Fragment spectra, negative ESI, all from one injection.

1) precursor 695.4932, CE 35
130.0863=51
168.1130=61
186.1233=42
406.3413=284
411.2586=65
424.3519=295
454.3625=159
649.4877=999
The ion is C37H67N4O8-. Retention time: 3.4 min.
Fragment ions: 649.4877 = C36H65N4O6-; 454.3625 = C25H48N3O4-; 424.3519 = C24H46N3O3-; 411.2586 = C20H35N4O5-; 406.3413 = C24H44N3O2-; 186.1233 = C8H16N3O2-; 168.1130 = C8H14N3O-; 130.0863 = C6H12NO2-

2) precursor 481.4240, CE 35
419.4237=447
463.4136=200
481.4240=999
Ion C30H57O4-, likely [M-H]- of C30H58O4; structure open. Retention time: 3.4 min.
Fragment ions: 481.4240 = precursor; 463.4136 = C30H55O3-; 419.4237 = C29H55O-

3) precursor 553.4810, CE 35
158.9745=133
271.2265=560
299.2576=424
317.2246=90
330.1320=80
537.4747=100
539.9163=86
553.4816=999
Ion C34H65O5-, likely [M-H]- of C34H66O5; structure open. Likely class: Fatty Acyls. Retention time: 3.7 min.
Fragment ions: 553.4816 = precursor; 299.2576 = C18H35O3-; 271.2265 = C16H31O3-
Ranked candidates for C34H66O5 [M-H]-: 11-(11-hydroxyhexadecanoyloxy)octadecanoic acid, CCCCCCCC(CCCCCCCCCC(=O)O)OC(=O)CCCCCCCCCC(O)CCCCC, p=15%; 16-(18-hydroxyoctadecanoyloxy)hexadecanoic acid, O=C(O)CCCCCCCCCCCCCCCOC(=O)CCCCCCCCCCCCCCCCCO, p=9%; CCCCCCCCCCCCCCCCC(OC(=O)CCCCCCCCCCCCCCCO)C(=O)O (in silico), p=3%; other, p=73%

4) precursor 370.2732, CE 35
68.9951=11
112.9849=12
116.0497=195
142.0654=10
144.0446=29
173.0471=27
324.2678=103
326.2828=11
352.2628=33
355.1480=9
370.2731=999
Tentative composition C24H36NO2-. Retention time: 3.2 min.
Fragment ions: 370.2731 = precursor; 352.2628 = C24H34NO-; 326.2828 = C23H36N-; 324.2678 = C23H34N-; 144.0446 = C9H6NO-; 142.0654 = C10H8N-; 116.0497 = C8H6N-

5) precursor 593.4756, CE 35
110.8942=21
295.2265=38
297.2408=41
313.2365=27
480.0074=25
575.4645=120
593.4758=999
Ion C36H65O6-, likely [M-H]- of C36H66O6; structure open. Likely class: Fatty Acyls. Retention time: 2.5 min.
Fragment ions: 593.4758 = precursor; 575.4645 = C36H63O5-; 313.2365 = C18H33O4-; 297.2408 = C18H33O3-; 295.2265 = C18H31O3-

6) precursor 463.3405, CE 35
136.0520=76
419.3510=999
The ion is C28H47O5-. Likely class: Prenol lipids. Retention time: 2.6 min.
Fragment ions: 419.3510 = C27H47O3-

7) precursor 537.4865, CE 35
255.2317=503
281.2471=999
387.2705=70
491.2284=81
The ion is C34H65O4-. Likely class: Fatty Acyls. Retention time: 2.9 min.
Fragment ions: 281.2471 = C18H33O2-; 255.2317 = C16H31O2-

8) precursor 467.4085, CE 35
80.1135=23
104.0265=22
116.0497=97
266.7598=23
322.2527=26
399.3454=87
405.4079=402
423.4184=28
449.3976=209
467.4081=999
Ion C29H55O4-, likely [M-H]- of C29H56O4; structure open. Likely class: Fatty Acyls. Retention time: 3.3 min.
Fragment ions: 467.4081 = precursor; 449.3976 = C29H53O3-; 423.4184 = C28H55O2-; 405.4079 = C28H53O-; 399.3454 = C24H47O4-

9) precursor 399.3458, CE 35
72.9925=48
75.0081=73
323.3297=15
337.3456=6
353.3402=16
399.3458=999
The ion is C24H47O4-. Retention time: 3.4 min.
Fragment ions: 399.3458 = precursor; 353.3402 = C23H45O2-; 337.3456 = C23H45O-; 323.3297 = C22H43O-; 75.0081 = C2H3O3-; 72.9925 = C2HO3-

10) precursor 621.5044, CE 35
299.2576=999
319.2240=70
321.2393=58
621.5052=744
The ion is C36H70NaO6-. Another ion of the same compound would help confirm this. Retention time: 2.1 min.
Fragment ions: 621.5052 = precursor; 299.2576 = C18H35O3-

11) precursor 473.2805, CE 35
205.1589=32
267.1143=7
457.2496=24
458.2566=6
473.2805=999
The ion is C28H42O4P-. Retention time: 2.1 min.
Fragment ions: 473.2805 = precursor; 457.2496 = C27H38O4P-; 267.1143 = C14H20O3P-; 205.1589 = C14H21O-

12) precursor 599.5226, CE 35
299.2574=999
The ion is C36H71O6-. Likely class: Fatty Acyls. Retention time: 2.1 min.
Fragment ions: 299.2574 = C18H35O3-

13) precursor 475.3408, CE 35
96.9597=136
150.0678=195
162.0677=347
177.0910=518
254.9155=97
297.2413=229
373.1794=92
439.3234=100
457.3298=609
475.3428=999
The ion is C29H47O5-. Likely class: Prenol lipids. Retention time: 2.3 min.
Fragment ions: 475.3428 = precursor; 457.3298 = C29H45O4-; 439.3234 = C29H43O3-; 297.2413 = C18H33O3-; 177.0910 = C11H13O2-

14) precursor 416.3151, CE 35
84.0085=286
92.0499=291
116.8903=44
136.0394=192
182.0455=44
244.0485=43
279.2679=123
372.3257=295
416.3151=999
The ion is C26H42NO3-. Likely class: Benzene and substituted derivatives. Retention time: 2.5 min.
Fragment ions: 416.3151 = precursor; 372.3257 = C25H42NO-; 279.2679 = C19H35O-; 136.0394 = C7H6NO2-; 92.0499 = C6H6N-; 84.0085 = C3H2NO2-

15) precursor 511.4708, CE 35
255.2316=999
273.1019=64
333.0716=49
The ion is C32H63O4-. Retention time: 2.8 min.
Fragment ions: 255.2316 = C16H31O2-

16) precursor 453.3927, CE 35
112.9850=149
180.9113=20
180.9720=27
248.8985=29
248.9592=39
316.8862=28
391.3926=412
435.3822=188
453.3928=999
Ion C28H53O4-, likely [M-H]- of C28H54O4; structure open. Likely class: Fatty Acyls. Retention time: 2.9 min.
Fragment ions: 453.3928 = precursor; 435.3822 = C28H51O3-; 391.3926 = C27H51O-

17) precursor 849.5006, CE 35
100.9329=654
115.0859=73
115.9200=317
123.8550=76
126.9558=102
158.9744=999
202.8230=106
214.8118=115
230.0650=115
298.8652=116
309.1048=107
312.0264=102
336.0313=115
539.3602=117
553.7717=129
Unknown. Retention time: 3.6 min.

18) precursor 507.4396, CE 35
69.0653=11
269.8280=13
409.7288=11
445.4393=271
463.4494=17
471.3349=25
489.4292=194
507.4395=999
Ion C32H59O4-, likely [M-H]- of C32H60O4; structure open. Likely class: Fatty Acyls. Retention time: 3.5 min.
Fragment ions: 507.4395 = precursor; 489.4292 = C32H57O3-; 463.4494 = C31H59O2-; 445.4393 = C31H57O-

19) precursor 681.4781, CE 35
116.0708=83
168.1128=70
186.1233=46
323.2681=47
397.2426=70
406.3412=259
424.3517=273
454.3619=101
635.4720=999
The ion is C36H65N4O8-. Retention time: 3.2 min.
Fragment ions: 635.4720 = C35H63N4O6-; 454.3619 = C25H48N3O4-; 424.3517 = C24H46N3O3-; 406.3412 = C24H44N3O2-; 397.2426 = C19H33N4O5-; 186.1233 = C8H16N3O2-; 168.1128 = C8H14N3O-; 116.0708 = C5H10NO2-

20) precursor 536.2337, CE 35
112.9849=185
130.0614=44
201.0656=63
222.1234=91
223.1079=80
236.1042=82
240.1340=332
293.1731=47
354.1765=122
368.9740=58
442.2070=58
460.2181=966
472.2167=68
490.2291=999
The ion is C24H34N5O9-. Likely class: Polypeptides. Retention time: 1.7 min.
Fragment ions: 490.2291 = C23H32N5O7-; 472.2167 = C23H30N5O6-; 460.2181 = C22H30N5O6-; 240.1340 = C11H18N3O3-; 236.1042 = C11H14N3O3-; 223.1079 = C11H15N2O3-; 222.1234 = C11H16N3O2-; 201.0656 = C11H9N2O2-; 130.0614 = C4H8N3O2-

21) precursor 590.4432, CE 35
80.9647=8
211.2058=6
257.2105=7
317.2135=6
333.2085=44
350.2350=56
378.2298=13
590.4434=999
Ion C32H64NO6S-, likely [M-H]- of C32H65NO6S; structure open. Retention time: 3.5 min.
Fragment ions: 590.4434 = precursor; 378.2298 = C18H36NO5S-; 350.2350 = C17H36NO4S-; 333.2085 = C17H33O4S-; 257.2105 = C15H29O3-; 211.2058 = C14H27O-; 80.9647 = HO3S-
Ranked candidates for C32H65NO6S [M-H]-: CC(C)CCCCCCCCCCCC(O)C(CS(=O)(=O)O)NC(=O)C(O)CCCCCCCCCCC(C)C, p=44%; CCCCCCCCCCCCCCC(O)C(CS(=O)(=O)O)NC(=O)C(O)CCCCCCCCCCCCC, p=23%; other, p=33%

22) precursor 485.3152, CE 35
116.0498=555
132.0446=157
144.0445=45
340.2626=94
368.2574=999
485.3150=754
The ion is C32H41N2O2-. Likely class: Indoles and derivatives. Retention time: 3.2 min.
Fragment ions: 485.3150 = precursor; 368.2574 = C24H34NO2-; 340.2626 = C23H34NO-; 144.0445 = C9H6NO-; 132.0446 = C8H6NO-; 116.0498 = C8H6N-

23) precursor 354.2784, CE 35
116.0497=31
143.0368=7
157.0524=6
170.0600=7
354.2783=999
Ion C24H36NO-, likely [M-H]- of C24H37NO; structure open. Retention time: 3.7 min.
Fragment ions: 354.2783 = precursor; 170.0600 = C11H8NO-; 116.0497 = C8H6N-

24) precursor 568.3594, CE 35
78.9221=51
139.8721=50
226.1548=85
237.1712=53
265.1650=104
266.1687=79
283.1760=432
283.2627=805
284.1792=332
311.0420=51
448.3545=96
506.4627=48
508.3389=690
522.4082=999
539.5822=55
Fragments are those of a lysophosphatidylcholine. Mass fits LPC 18:0, C26H54NO7P, as [M+HCOO]-. Retention time: 2.8 min.
Fragment ions: 508.3389 = C25H51NO7P-; 448.3545 = C24H51NO4P-; 283.2627 = C18H35O2-; 265.1650 = C12H25O6-; 237.1712 = C11H25O5-; 226.1548 = C9H25NO3P-

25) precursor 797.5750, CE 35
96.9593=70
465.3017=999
Unassigned. Retention time: 2.8 min.

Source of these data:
Species: Homo sapiens
Acquired on: Obitrap ID-X Tribrid
Method: HILIC, negative ESI, metabolomics
Time: 834 days post-mortem
Clinical group: deceased body donor
Decomposition stage: Skeletonised
Material: tibial bone
Data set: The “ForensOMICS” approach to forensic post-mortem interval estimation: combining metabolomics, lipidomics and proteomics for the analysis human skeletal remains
